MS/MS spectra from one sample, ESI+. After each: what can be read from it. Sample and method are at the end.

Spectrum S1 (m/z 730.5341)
185.0771 (122), 184.0735 (999, C5H15NO4P+), 86.0965 (21)
Identity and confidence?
Composition C40H77NO8P+; not identified further. Class: Glycerophospholipids. Confidence 1.00.

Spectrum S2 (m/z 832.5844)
184.0736 (999, C5H15NO4P+), 86.0965 (24)
What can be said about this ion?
Likely formula C48H82NO8P ([M+H]+, ion C48H83NO8P+). Class: Glycerophospholipids. Confidence 1.00.

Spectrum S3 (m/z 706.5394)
706.5396 (24, C38H77NO8P+ (precursor)), 184.0736 (999, C5H15NO4P+), 86.0965 (20)
Best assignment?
Lipid PC 30:0 (C38H76NO8P, [M+H]+); chains and positions are not fixed. Confidence 0.90.

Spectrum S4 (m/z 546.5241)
546.5233 (567, C36H68NO2+ (precursor)), 530.3854 (61), 528.5142 (999, C36H66NO+), 308.2946 (290, C20H38NO+), 245.9986 (59), 95.0858 (67, C7H11+)
Annotation?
Tentative composition C36H68NO2+. Confidence 0.78.

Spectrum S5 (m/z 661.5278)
520.5085 (999, C34H66NO2+), 502.5056 (512), 272.0494 (75), 264.2686 (140, C18H34N+), 254.9238 (86), 109.9160 (71), 94.1116 (81), 59.0493 (81, C3H7O+)
What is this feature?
Lipid PE-Cer 34:1;O2 (C36H73N2O6P, [M+H]+); chains and positions are not fixed. Confidence 0.96.

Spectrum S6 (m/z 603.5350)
603.5352 (999, C39H71O4+ (precursor)), 265.2526 (227, C18H33O+), 247.2422 (70, C18H31+), 165.1637 (29, C12H21+), 163.1479 (34, C12H19+), 153.1274 (23, C10H17O+), 151.1485 (41, C11H19+), 149.1325 (79, C11H17+), 137.1326 (28, C10H17+), 135.1169 (152, C10H15+), 125.1324 (20, C9H17+), 123.1171 (69, C9H15+), 121.1013 (154, C9H13+), 111.1170 (79, C8H15+), 109.1014 (152, C8H13+), 107.0856 (39, C8H11+), 97.1014 (148, C7H13+), 95.0857 (257, C7H11+), 93.0700 (44, C7H9+), 85.1015 (28, C6H13+), 83.0856 (192, C6H11+), 81.0700 (180, C6H9+), 79.0544 (18, C6H7+), 71.0857 (43, C5H11+), 69.0701 (145, C5H9+), 67.0545 (112, C5H7+), 57.0703 (56, C4H9+), 55.0546 (40, C4H7+)
What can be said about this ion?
Composition C39H71O4+; not identified further. Class: Glycerolipids. Confidence 1.00.

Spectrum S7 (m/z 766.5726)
766.5676 (20, C44H81NO7P+ (precursor)), 184.0734 (999, C5H15NO4P+)
What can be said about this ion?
Lipid: PC O-36:5 (C44H80NO7P, [M+H]+).

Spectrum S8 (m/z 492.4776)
492.4760 (75, C32H62NO2+ (precursor)), 282.2799 (111, C18H36NO+), 264.2687 (999, C18H34N+), 254.2487 (67, C16H32NO+), 252.2690 (73, C17H34N+), 236.2375 (492, C16H30N+), 224.2390 (24), 102.1280 (28)
Identity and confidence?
[M+H-H2O]+ of Cer 32:1;O2, C32H63NO3 (rule-based lipid annotation).

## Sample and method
Organism: Homo sapiens
Acquired on: Thermo Q Exactive Orbitrap
Material: prostate cancer cells
Genotype: wild type control
Strain: 22Rv1
Extract: butanol-methanol 1:1
Run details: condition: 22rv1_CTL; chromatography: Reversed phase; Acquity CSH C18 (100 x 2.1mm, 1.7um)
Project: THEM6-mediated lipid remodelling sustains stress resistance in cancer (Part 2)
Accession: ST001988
